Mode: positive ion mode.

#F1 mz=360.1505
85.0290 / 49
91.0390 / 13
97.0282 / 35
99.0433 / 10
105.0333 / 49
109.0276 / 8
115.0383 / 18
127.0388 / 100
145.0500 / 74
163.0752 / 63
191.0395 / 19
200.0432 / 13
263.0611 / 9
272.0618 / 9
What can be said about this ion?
Likely formula C12H22O11 ([M+NH4]+, ion C12H26NO11+). tR 0.3 min.
Peaks: m/z 85.0290 C4H5O2+ | m/z 91.0390 C3H7O3+ | m/z 97.0282 C5H5O2+ | m/z 99.0433 C5H7O2+ | m/z 105.0333 C7H5O+ | m/z 109.0276 C6H5O2+ | m/z 115.0383 C5H7O3+ | m/z 127.0388 C6H7O3+ | m/z 145.0500 C6H9O4+ | m/z 163.0752 C10H11O2+ loss of C2H15NO9 | m/z 263.0611 C6H15O11+ loss of C6H11N | m/z 272.0618 C7H14NO10+ loss of C5H12O

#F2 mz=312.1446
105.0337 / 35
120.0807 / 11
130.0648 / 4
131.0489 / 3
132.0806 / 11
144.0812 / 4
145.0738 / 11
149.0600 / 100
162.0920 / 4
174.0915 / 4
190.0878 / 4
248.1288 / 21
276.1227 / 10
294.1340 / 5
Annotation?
Likely formula C15H21NO6 ([M+H]+, ion C15H22NO6+). tR 1.0 min.
Peaks: m/z 105.0337 C7H5O+ | m/z 120.0807 C8H10N+ loss of C7H12O6 | m/z 132.0806 C9H10N+ loss of C6H12O6 | m/z 149.0600 C9H9O2+ loss of C6H13NO4 | m/z 174.0915 C11H12NO+ loss of C4H10O5 | m/z 190.0878 C11H12NO2+ loss of C4H10O4 | m/z 248.1288 C14H18NO3+ loss of CH2O2 + H2O | m/z 276.1227 C15H18NO4+ loss of 2 H2O | m/z 294.1340 C15H20NO5+ loss of H2O

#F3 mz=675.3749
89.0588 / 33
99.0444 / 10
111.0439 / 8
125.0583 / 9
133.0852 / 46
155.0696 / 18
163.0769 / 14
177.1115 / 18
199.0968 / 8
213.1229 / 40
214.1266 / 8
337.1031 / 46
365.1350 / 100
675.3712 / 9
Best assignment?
The ion is C30H59O16+. Another ion of the same compound would help confirm this. tR 3.5 min.
Peaks: m/z 89.0588 C4H9O2+ | m/z 99.0444 C5H7O2+ | m/z 111.0439 C6H7O2+ | m/z 125.0583 C7H9O2+ | m/z 133.0852 C6H13O3+ | m/z 155.0696 C8H11O3+ | m/z 163.0769 C10H11O2+ | m/z 177.1115 C8H17O4+ | m/z 199.0968 C10H15O4+ | m/z 675.3712 C30H59O16+ (precursor)

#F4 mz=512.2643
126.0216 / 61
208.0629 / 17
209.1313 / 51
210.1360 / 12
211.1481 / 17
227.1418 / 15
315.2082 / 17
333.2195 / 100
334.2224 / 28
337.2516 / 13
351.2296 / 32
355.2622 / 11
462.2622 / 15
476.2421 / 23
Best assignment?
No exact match. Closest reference: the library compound, CC(CCC(=O)NCCS(=O)(=O)O)C1CCC2C3C(O)CC4CC(=O)CCC4(C)C3CC(O)C12C ([M+H]+ 514.2833), shifted by -2.0157 (-H2). Likely C26H41NO7S, observed as [M+H]+. The scaffold is a hypothesis. tR 4.3 min.
Peaks: m/z 126.0216 C2H8NO3S+ | m/z 208.0629 C7H14NO4S+ | m/z 209.1313 C16H17+ | m/z 211.1481 C16H19+ | m/z 227.1418 C16H19O+ | m/z 315.2082 C24H27+ loss of C2H15NO7S | m/z 333.2195 C24H29O+ loss of C2H13NO6S | m/z 351.2296 C24H31O2+ loss of C2H11NO5S | m/z 476.2421 C26H38NO5S+ loss of 2 H2O

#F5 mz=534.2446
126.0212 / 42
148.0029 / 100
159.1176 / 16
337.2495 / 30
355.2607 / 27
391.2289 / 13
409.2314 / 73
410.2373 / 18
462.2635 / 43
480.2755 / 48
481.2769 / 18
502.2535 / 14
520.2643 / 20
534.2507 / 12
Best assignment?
Likely formula C26H41NO7S ([M+Na]+, ion C26H41NNaO7S+). Likely class: Steroids and steroid derivatives. tR 4.3 min.
Possible structures for C26H41NO7S [M+Na]+ (probability): CC(CCC(=O)NCCS(=O)(=O)O)C1CCC2C3C(=O)CC4CC(O)CCC4(C)C3CC(=O)C12C (in silico) (11%) | not listed (89%)
Peaks: m/z 126.0212 C2H8NO3S+ | m/z 159.1176 C12H15+ | m/z 409.2314 C24H34NaO4+ loss of C2H7NO3S | m/z 534.2507 C26H41NNaO7S+ (precursor)

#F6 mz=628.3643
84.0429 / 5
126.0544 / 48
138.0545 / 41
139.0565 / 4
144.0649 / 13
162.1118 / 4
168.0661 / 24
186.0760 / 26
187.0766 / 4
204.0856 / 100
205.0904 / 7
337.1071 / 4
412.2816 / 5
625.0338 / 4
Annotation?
Likely formula C32H53NO11 ([M+H]+, ion C32H54NO11+). tR 4.4 min.
Peaks: m/z 84.0429 C4H6NO+ | m/z 126.0544 C6H8NO2+ | m/z 138.0545 C7H8NO2+ | m/z 144.0649 C6H10NO3+ | m/z 168.0661 C8H10NO3+ | m/z 186.0760 C8H12NO4+ | m/z 204.0856 C8H14NO5+ | m/z 337.1071 C20H17O5+

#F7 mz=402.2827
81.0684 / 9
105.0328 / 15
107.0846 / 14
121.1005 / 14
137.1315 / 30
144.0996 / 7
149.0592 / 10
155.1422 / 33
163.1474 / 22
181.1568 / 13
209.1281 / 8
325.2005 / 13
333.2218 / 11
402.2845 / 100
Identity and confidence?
The ion is C21H40NO6+. tR 4.6 min.
Peaks: m/z 81.0684 C6H9+ | m/z 105.0328 C7H5O+ | m/z 107.0846 C8H11+ | m/z 121.1005 C9H13+ | m/z 137.1315 C10H17+ | m/z 149.0592 C9H9O2+ | m/z 155.1422 C10H19O+ | m/z 163.1474 C12H19+ | m/z 181.1568 C12H21O+ | m/z 325.2005 C18H29O5+ loss of C3H11NO | m/z 402.2845 C21H40NO6+ (precursor)

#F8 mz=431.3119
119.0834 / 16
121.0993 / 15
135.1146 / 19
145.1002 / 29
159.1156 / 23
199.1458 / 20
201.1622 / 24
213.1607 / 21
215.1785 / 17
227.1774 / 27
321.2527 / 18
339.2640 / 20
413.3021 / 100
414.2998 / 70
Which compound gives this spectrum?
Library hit: CC(CCCC(CO)C(=O)O)C1CCC2C3C(O)CC4CC(O)CCC4(C)C3CC(O)C12C; C27H46O6; [M+H-2H2O]+. The isomer Varanic acid (CC(CCC(O)C(C)C(=O)O)C1CCC2C3C(O)CC4CC(O)CCC4(C)C3CC(O)C12C) fits about as well. tR 5.3 min.
Peaks: m/z 119.0834 C9H11+ | m/z 121.0993 C9H13+ | m/z 135.1146 C10H15+ | m/z 145.1002 C11H13+ | m/z 159.1156 C12H15+ | m/z 199.1458 C15H19+ | m/z 201.1622 C15H21+ | m/z 215.1785 C16H23+ | m/z 227.1774 C17H23+ | m/z 413.3021 C27H41O3+ loss of H2O

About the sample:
Sample origin: Homo sapiens
MS platform: maXis
Preparation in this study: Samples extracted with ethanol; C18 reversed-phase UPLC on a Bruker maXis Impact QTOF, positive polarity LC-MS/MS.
Clinical group: healthy late preterm infant
Method: C18 RP-UPLC maXis Impact positive mode
Material: feces
Repository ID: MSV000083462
